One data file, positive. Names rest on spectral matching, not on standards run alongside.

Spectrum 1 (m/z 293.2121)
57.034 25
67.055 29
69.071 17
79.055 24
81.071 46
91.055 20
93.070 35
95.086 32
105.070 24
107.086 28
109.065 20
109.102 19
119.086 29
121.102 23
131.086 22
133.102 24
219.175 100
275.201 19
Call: Precursor ion composition C18H29O3+; no structure assigned. RT 328 s.
Peaks: 275.201 C18H27O2+ loss of H2O; 219.175 C15H23O+ loss of C3H6O2; 131.086 C10H11+; 119.086 C9H11+; 109.102 C8H13+; 109.065 C7H9O+; 107.086 C8H11+; 105.070 C8H9+; 95.086 C7H11+; 93.070 C7H9+; 91.055 C7H7+; 81.071 C6H9+; 79.055 C6H7+; 69.071 C5H9+; 67.055 C5H7+; 57.034 C3H5O+

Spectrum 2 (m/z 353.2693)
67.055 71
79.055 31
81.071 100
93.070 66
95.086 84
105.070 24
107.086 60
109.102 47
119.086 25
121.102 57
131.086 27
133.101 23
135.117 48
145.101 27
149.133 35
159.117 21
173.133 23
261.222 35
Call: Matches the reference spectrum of MG 18:3: C21H36O4, ion [M+H]+. (monoacylglycerol). RT 329 s.
Peaks: 261.222 C18H29O+ loss of C3H8O3; 173.133 C13H17+; 149.133 C11H17+; 131.086 C10H11+; 119.086 C9H11+; 109.102 C8H13+; 107.086 C8H11+; 105.070 C8H9+; 95.086 C7H11+; 93.070 C7H9+; 81.071 C6H9+; 79.055 C6H7+; 67.055 C5H7+

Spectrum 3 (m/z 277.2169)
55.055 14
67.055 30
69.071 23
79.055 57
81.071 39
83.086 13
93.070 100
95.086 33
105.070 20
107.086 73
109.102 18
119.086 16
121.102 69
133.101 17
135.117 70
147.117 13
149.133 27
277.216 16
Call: FA 18:3;O, C18H30O3, [M+H-H2O]+ (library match). Belongs to fatty acid. RT 329 s.
Peaks: 277.216 precursor; 149.133 C11H17+; 119.086 C9H11+; 109.102 C8H13+; 107.086 C8H11+; 105.070 C8H9+; 95.086 C7H11+; 93.070 C7H9+; 83.086 C6H11+; 81.071 C6H9+; 79.055 C6H7+; 69.071 C5H9+; 67.055 C5H7+; 55.055 C4H7+

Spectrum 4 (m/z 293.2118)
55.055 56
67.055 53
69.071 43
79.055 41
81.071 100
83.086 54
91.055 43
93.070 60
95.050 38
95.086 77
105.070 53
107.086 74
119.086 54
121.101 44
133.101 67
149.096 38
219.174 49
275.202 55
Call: FA 18:3;O2, C18H30O4, [M+H-H2O]+ (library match). (fatty acid). RT 331 s.
Peaks: 275.202 C18H27O2+ loss of H2O; 149.096 C10H13O+; 119.086 C9H11+; 107.086 C8H11+; 105.070 C8H9+; 95.086 C7H11+; 95.050 C6H7O+; 93.070 C7H9+; 91.055 C7H7+; 83.086 C6H11+; 81.071 C6H9+; 79.055 C6H7+; 69.071 C5H9+; 67.055 C5H7+; 55.055 C4H7+

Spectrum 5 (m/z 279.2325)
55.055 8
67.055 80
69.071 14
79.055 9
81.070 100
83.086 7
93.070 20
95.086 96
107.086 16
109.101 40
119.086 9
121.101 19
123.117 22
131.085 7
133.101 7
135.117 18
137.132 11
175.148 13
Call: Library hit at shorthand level: FA 18:2;O | C18H32O3 | [M+H-H2O]+. Compound class: fatty acid. RT 333 s.
Peaks: 137.132 C10H17+; 131.085 C10H11+; 119.086 C9H11+; 109.101 C8H13+; 107.086 C8H11+; 95.086 C7H11+; 93.070 C7H9+; 83.086 C6H11+; 81.070 C6H9+; 79.055 C6H7+; 69.071 C5H9+; 67.055 C5H7+; 55.055 C4H7+

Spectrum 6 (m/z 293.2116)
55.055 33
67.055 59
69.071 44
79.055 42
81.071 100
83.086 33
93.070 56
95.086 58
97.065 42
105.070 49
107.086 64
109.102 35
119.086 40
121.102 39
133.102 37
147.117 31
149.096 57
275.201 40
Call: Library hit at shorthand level: FA 18:3;O2 | C18H30O4 | [M+H-H2O]+. Belongs to fatty acid. RT 335 s.
Peaks: 275.201 C18H27O2+ loss of H2O; 149.096 C10H13O+; 119.086 C9H11+; 109.102 C8H13+; 107.086 C8H11+; 105.070 C8H9+; 97.065 C6H9O+; 95.086 C7H11+; 93.070 C7H9+; 83.086 C6H11+; 81.071 C6H9+; 79.055 C6H7+; 69.071 C5H9+; 67.055 C5H7+; 55.055 C4H7+

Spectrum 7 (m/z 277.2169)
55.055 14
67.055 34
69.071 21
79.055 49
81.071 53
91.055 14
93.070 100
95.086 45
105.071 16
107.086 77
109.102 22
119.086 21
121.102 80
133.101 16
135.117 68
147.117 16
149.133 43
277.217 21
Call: C18H30O3, seen as [M+H-H2O]+: FA 18:3;O. Class: fatty acid. RT 336 s.
Peaks: 277.217 precursor; 149.133 C11H17+; 119.086 C9H11+; 109.102 C8H13+; 107.086 C8H11+; 105.071 C8H9+; 95.086 C7H11+; 93.070 C7H9+; 91.055 C7H7+; 81.071 C6H9+; 79.055 C6H7+; 69.071 C5H9+; 67.055 C5H7+; 55.055 C4H7+

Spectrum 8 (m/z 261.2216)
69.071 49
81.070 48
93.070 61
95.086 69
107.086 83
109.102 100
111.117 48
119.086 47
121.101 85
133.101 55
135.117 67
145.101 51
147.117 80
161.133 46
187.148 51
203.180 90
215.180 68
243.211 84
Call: Unknown. RT 337 s.

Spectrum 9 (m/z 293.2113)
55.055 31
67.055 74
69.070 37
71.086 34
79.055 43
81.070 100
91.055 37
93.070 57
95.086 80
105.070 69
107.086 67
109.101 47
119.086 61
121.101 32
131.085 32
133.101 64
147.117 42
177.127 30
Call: C18H30O4, seen as [M+H-H2O]+: FA 18:3;O2. (fatty acid). RT 339 s.
Peaks: 131.085 C10H11+; 119.086 C9H11+; 109.101 C8H13+; 107.086 C8H11+; 105.070 C8H9+; 95.086 C7H11+; 93.070 C7H9+; 91.055 C7H7+; 81.070 C6H9+; 79.055 C6H7+; 71.086 C5H11+; 69.070 C5H9+; 67.055 C5H7+; 55.055 C4H7+

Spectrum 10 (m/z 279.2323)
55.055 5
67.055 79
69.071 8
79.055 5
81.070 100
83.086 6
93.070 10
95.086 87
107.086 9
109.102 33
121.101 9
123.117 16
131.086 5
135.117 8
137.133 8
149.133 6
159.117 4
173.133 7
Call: [M+H]+ of FA 18:3, C18H30O2; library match, given at the level the spectrum supports. Belongs to fatty acid. RT 340 s.
Peaks: 149.133 C11H17+; 137.133 C10H17+; 131.086 C10H11+; 109.102 C8H13+; 107.086 C8H11+; 95.086 C7H11+; 93.070 C7H9+; 83.086 C6H11+; 81.070 C6H9+; 79.055 C6H7+; 69.071 C5H9+; 67.055 C5H7+; 55.055 C4H7+

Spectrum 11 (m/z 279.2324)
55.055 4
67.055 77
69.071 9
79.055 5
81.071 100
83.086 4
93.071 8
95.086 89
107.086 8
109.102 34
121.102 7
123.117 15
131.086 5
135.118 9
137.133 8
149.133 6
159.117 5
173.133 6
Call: Lipid FA 18:3 (C18H30O2, [M+H]+), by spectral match. Class: fatty acid. RT 343 s.
Peaks: 149.133 C11H17+; 137.133 C10H17+; 131.086 C10H11+; 109.102 C8H13+; 107.086 C8H11+; 95.086 C7H11+; 93.071 C7H9+; 83.086 C6H11+; 81.071 C6H9+; 79.055 C6H7+; 69.071 C5H9+; 67.055 C5H7+; 55.055 C4H7+

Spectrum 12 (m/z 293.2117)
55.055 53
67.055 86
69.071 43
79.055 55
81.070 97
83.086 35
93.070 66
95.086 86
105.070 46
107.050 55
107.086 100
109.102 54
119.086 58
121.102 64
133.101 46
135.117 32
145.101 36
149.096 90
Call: Lipid FA 18:3;O2 (C18H30O4, [M+H-H2O]+), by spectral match. (fatty acid). RT 345 s.
Peaks: 149.096 C10H13O+; 119.086 C9H11+; 109.102 C8H13+; 107.086 C8H11+; 107.050 C7H7O+; 105.070 C8H9+; 95.086 C7H11+; 93.070 C7H9+; 83.086 C6H11+; 81.070 C6H9+; 79.055 C6H7+; 69.071 C5H9+; 67.055 C5H7+; 55.055 C4H7+

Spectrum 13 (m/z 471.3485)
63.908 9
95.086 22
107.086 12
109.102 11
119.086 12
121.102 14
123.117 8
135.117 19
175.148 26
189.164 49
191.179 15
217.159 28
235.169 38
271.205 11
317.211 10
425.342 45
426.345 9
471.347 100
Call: C30H46O4, [M+H]+: enoxolone or an isomer (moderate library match). CC1(C(=O)O)CCC2(C)CCC3(C)C(=CC(=O)C4C5(C)CCC(O)C(C)(C)C5CCC43C)C2C1 Could also be CC1(C(=O)O)CCC2(C)CCC3(C)C(=C2C1)CC(=O)C1C2(C)CCC(O)C(C)(C)C2CCC13C. Compound class: Prenol lipids. RT 346 s.
Peaks: 471.347 precursor; 425.342 C29H45O2+ loss of CH2O2; 317.211 C20H29O3+; 271.205 C19H27O+; 235.169 C15H23O2+; 217.159 C15H21O+; 191.179 C14H23+; 189.164 C14H21+; 175.148 C13H19+; 119.086 C9H11+; 109.102 C8H13+; 107.086 C8H11+; 95.086 C7H11+

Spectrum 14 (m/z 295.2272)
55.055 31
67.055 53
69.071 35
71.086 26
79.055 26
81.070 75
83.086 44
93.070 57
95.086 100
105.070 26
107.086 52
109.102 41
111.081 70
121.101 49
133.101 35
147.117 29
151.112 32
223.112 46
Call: [M+H]+ of FA 18:3;O, C18H30O3; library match, given at the level the spectrum supports. Class: fatty acid. RT 346 s.
Peaks: 151.112 C10H15O+; 109.102 C8H13+; 107.086 C8H11+; 105.070 C8H9+; 95.086 C7H11+; 93.070 C7H9+; 83.086 C6H11+; 81.070 C6H9+; 79.055 C6H7+; 71.086 C5H11+; 69.071 C5H9+; 67.055 C5H7+; 55.055 C4H7+

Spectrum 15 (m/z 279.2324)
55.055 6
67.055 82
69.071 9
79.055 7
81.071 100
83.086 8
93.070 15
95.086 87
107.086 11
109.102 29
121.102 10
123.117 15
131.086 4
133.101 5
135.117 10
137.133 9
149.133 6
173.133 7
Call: [M+H]+ of FA 18:3, C18H30O2; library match, given at the level the spectrum supports. Class: fatty acid. RT 347 s.
Peaks: 149.133 C11H17+; 137.133 C10H17+; 131.086 C10H11+; 109.102 C8H13+; 107.086 C8H11+; 95.086 C7H11+; 93.070 C7H9+; 83.086 C6H11+; 81.071 C6H9+; 79.055 C6H7+; 69.071 C5H9+; 67.055 C5H7+; 55.055 C4H7+

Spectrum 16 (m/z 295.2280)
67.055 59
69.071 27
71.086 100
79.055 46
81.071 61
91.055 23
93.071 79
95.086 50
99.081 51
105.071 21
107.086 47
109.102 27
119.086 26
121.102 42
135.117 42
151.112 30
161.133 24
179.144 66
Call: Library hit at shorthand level: FA 18:3;O | C18H30O3 | [M+H]+. (fatty acid). RT 350 s.
Peaks: 179.144 C12H19O+; 161.133 C12H17+; 151.112 C10H15O+; 119.086 C9H11+; 109.102 C8H13+; 107.086 C8H11+; 105.071 C8H9+; 99.081 C6H11O+; 95.086 C7H11+; 93.071 C7H9+; 91.055 C7H7+; 81.071 C6H9+; 79.055 C6H7+; 71.086 C5H11+; 69.071 C5H9+; 67.055 C5H7+

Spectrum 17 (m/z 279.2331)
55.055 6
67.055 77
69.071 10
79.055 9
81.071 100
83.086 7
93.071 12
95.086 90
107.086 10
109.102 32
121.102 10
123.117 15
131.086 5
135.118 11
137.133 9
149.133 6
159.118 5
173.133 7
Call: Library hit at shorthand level: FA 18:3 | C18H30O2 | [M+H]+. Class: fatty acid. RT 350 s.
Peaks: 149.133 C11H17+; 137.133 C10H17+; 131.086 C10H11+; 109.102 C8H13+; 107.086 C8H11+; 95.086 C7H11+; 93.071 C7H9+; 83.086 C6H11+; 81.071 C6H9+; 79.055 C6H7+; 69.071 C5H9+; 67.055 C5H7+; 55.055 C4H7+

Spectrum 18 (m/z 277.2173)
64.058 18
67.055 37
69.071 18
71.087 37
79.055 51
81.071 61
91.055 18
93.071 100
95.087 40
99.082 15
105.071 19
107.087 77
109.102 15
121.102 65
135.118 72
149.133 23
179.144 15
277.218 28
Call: [M+H-H2O]+ of FA 18:3;O, C18H30O3; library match, given at the level the spectrum supports. Class: fatty acid. RT 350 s.
Peaks: 277.218 precursor; 149.133 C11H17+; 109.102 C8H13+; 107.087 C8H11+; 105.071 C8H9+; 95.087 C7H11+; 93.071 C7H9+; 91.055 C7H7+; 81.071 C6H9+; 79.055 C6H7+; 69.071 C5H9+; 67.055 C5H7+

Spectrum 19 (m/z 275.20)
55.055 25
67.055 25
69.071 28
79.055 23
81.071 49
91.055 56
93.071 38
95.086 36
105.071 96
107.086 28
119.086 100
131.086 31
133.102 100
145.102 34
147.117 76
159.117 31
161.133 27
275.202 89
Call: [M+H-H2O]+ of FA 18:4;O, C18H28O3; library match, given at the level the spectrum supports. Compound class: fatty acid. RT 352 s.
Peaks: 275.202 precursor; 161.133 C12H17+; 131.086 C10H11+; 119.086 C9H11+; 107.086 C8H11+; 105.071 C8H9+; 95.086 C7H11+; 93.071 C7H9+; 91.055 C7H7+; 81.071 C6H9+; 79.055 C6H7+; 69.071 C5H9+; 67.055 C5H7+; 55.055 C4H7+

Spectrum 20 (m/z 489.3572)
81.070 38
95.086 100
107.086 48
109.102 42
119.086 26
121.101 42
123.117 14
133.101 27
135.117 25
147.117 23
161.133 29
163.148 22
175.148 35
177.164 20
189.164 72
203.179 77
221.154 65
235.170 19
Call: No annotation. RT 356 s.

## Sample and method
Organism: Euphorbiaceae
Acquired on: Q-Exactive Plus
Preparation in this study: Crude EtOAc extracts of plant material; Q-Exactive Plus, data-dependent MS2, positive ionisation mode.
Method: Q-Exactive Plus, ddMS2, positive mode
Setting: New Caledonia
Material: plant crude extract
Extract: ethyl acetate
Study: New Caledonian Euphorbiaceae part1
